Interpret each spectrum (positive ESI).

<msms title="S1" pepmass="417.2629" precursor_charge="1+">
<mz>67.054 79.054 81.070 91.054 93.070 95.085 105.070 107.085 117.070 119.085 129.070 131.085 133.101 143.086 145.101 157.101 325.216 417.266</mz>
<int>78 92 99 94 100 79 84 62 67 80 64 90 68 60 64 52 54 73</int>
<ann>"C5H7+" "C6H7+" "C6H9+" "C7H7+" "C7H9+" "C7H11+" "C8H9+" "C8H11+" "C9H9+" "C9H11+" "C10H9+" "C10H11+" "C10H13+" "C11H11+" "C11H13+" "C12H13+" "C22H29O2+ (C3H8O3 lost)" "precursor"</ann>
</msms>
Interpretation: Ion formula C25H37O5+; adduct and structure open. Elutes at 3.2 min.

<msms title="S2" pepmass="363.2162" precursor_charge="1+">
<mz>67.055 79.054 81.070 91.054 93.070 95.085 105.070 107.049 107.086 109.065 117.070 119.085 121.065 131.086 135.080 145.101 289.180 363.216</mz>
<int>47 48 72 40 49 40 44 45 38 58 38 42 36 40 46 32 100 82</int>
<ann>"C5H7+" "C6H7+" "C6H9+" "C7H7+" "C7H9+" "C7H11+" "C8H9+" "C7H7O+" "C8H11+" "C7H9O+" "C9H9+" "C9H11+" "C8H9O+" "C10H11+" "C9H11O+" "C11H13+" "C18H25O3+ (C3H6O2 lost)" "precursor"</ann>
</msms>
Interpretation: Likely formula C21H30O5 ([M+H]+, ion C21H31O5+). Elutes at 3.2 min.

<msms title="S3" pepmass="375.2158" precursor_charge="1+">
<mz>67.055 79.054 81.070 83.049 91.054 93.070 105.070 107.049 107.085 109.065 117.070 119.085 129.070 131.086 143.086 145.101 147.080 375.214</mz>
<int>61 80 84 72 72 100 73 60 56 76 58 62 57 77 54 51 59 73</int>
<ann>"C5H7+" "C6H7+" "C6H9+" "C5H7O+" "C7H7+" "C7H9+" "C8H9+" "C7H7O+" "C8H11+" "C7H9O+" "C9H9+" "C9H11+" "C10H9+" "C10H11+" "C11H11+" "C11H13+" "C10H11O+" "precursor"</ann>
</msms>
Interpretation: Ion formula C22H31O5+; adduct and structure open. Elutes at 3.2 min.

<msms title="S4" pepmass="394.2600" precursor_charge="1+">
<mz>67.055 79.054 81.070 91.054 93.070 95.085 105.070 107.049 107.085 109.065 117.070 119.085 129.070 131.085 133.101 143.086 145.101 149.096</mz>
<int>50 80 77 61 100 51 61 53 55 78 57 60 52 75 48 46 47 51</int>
<ann>"C5H7+" "C6H7+" "C6H9+" "C7H7+" "C7H9+" "C7H11+" "C8H9+" "C7H7O+" "C8H11+" "C7H9O+" "C9H9+" "C9H11+" "C10H9+" "C10H11+" "C10H13+" "C11H11+" "C11H13+" "C10H13O+"</ann>
</msms>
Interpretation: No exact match. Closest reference: 2(3H)-Furanone, 5-[4-[1-(acetyloxy)-4-oxo-5-[(2Z)-2-penten-1-yl]-2-cyclopenten-1-yl]butyl]dihydro-, CCC=CCC1C(=O)C=CC1(CCCCC1CCC(=O)O1)OC(C)=O ([M+NH4]+ 366.2275), shifted by +28.0313 (+C2H4). So [M+NH4]+ of C22H32O5. The link is tentative. Elutes at 3.2 min.

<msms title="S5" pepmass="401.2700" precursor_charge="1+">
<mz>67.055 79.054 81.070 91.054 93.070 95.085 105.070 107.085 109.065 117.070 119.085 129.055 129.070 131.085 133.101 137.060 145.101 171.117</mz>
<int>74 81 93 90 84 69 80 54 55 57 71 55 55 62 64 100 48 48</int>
<ann>"C5H7+" "C6H7+" "C6H9+" "C7H7+" "C7H9+" "C7H11+" "C8H9+" "C8H11+" "C7H9O+" "C9H9+" "C9H11+" "" "C10H9+" "C10H11+" "C10H13+" "" "C11H13+" "C13H15+"</ann>
</msms>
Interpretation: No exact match. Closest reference: Prorenoate, CC12CCC(=O)C=C1C1CC1C1C2CCC2(C)C1CCC2(O)CCC(=O)O ([M+H]+ 373.2373), shifted by +28.0313 (+C2H4). Formula C25H36O4, [M+H]+. The scaffold is a hypothesis. Elutes at 3.3 min.

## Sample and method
Source given for the study: environmental samples
Mass spectrometer: Q Exactive
Preparation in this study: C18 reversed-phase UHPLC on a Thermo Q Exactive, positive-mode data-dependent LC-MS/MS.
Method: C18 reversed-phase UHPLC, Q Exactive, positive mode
Project: EMP 500 Metabolomics
Tags: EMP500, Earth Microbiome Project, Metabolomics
